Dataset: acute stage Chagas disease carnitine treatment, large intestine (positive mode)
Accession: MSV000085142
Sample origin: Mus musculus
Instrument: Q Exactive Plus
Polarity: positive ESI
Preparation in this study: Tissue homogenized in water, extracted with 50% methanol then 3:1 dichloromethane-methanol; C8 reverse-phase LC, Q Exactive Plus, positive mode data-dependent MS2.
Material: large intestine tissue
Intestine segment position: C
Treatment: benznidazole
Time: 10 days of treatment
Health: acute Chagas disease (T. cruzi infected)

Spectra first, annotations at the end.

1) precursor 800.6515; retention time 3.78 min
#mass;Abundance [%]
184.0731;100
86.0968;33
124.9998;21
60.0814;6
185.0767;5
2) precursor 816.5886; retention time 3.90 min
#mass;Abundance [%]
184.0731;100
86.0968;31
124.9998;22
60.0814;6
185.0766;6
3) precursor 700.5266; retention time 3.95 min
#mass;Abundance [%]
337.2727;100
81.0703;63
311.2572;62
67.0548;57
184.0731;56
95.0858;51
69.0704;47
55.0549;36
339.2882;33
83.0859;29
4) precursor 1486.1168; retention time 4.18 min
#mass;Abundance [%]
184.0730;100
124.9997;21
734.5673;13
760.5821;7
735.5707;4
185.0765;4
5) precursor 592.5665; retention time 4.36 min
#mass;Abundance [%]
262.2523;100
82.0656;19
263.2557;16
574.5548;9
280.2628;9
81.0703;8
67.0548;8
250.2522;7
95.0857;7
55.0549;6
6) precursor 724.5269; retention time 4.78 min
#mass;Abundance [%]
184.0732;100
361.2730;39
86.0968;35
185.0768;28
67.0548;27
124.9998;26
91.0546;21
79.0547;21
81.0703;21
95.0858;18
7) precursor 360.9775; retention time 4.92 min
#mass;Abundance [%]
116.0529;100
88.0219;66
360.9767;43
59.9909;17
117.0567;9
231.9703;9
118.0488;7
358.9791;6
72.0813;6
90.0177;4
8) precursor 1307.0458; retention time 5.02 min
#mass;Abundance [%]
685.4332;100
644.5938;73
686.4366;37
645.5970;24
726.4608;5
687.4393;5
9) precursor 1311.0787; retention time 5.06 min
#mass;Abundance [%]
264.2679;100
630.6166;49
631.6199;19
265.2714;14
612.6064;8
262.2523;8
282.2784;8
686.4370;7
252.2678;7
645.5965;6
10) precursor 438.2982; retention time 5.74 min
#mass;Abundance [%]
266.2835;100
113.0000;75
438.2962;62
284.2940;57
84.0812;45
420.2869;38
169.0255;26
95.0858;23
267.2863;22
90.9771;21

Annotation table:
1 (800.6515): Lipid PC O-38:2 (C46H90NO7P, [M+H]+); chains and positions are not fixed.
Fragment ions: 60.0814 C3H10N+; 86.0968 C5H12N+; 124.9998 C2H6O4P+; 184.0731 C5H15NO4P+
2 (816.5886): ether phosphatidylcholine; PC O-40:8; C48H82NO7P; [M+H]+.
Fragment ions: 60.0814 C3H10N+; 86.0968 C5H12N+; 124.9998 C2H6O4P+; 184.0731 C5H15NO4P+
3 (700.5266): Composition C37H76NNaO7P+; not identified further. This ion alone may not settle the call.
Fragment ions: 55.0549 C4H7+; 67.0548 C5H7+; 69.0704 C5H9+; 81.0703 C6H9+; 83.0859 C6H11+; 95.0858 C7H11+
4 (1486.1168): No annotation.
5 (592.5665): C38H74NO3+; most likely C38H73NO3 as [M+H]+. No structure assigned.
Fragment ions: 55.0549 C4H7+; 67.0548 C5H7+; 81.0703 C6H9+; 82.0656 C5H8N+; 95.0857 C7H11+; 250.2522 C17H32N+; 262.2523 C18H32N+; 280.2628 C18H34NO+; 574.5548 C38H72NO2+ (H2O lost)
6 (724.5269): Composition C39H76NNaO7P+; not identified further. Likely class: Glycerophospholipids. This ion alone may not settle the call.
Fragment ions: 67.0548 C5H7+; 79.0547 C6H7+; 81.0703 C6H9+; 86.0968 C5H12N+; 91.0546 C7H7+; 95.0858 C7H11+
7 (360.9775): Unassigned.
8 (1307.0458): No confident match or formula.
9 (1311.0787): Unassigned.
10 (438.2982): Composition C21H45NO6P+; not identified further.
Fragment ions: 84.0812 C5H10N+; 95.0858 C7H11+; 113.0000 CH6O4P+; 169.0255 C4H10O5P+; 266.2835 C18H36N+; 284.2940 C18H38NO+; 420.2869 C21H43NO5P+ (H2O lost); 438.2962 precursor
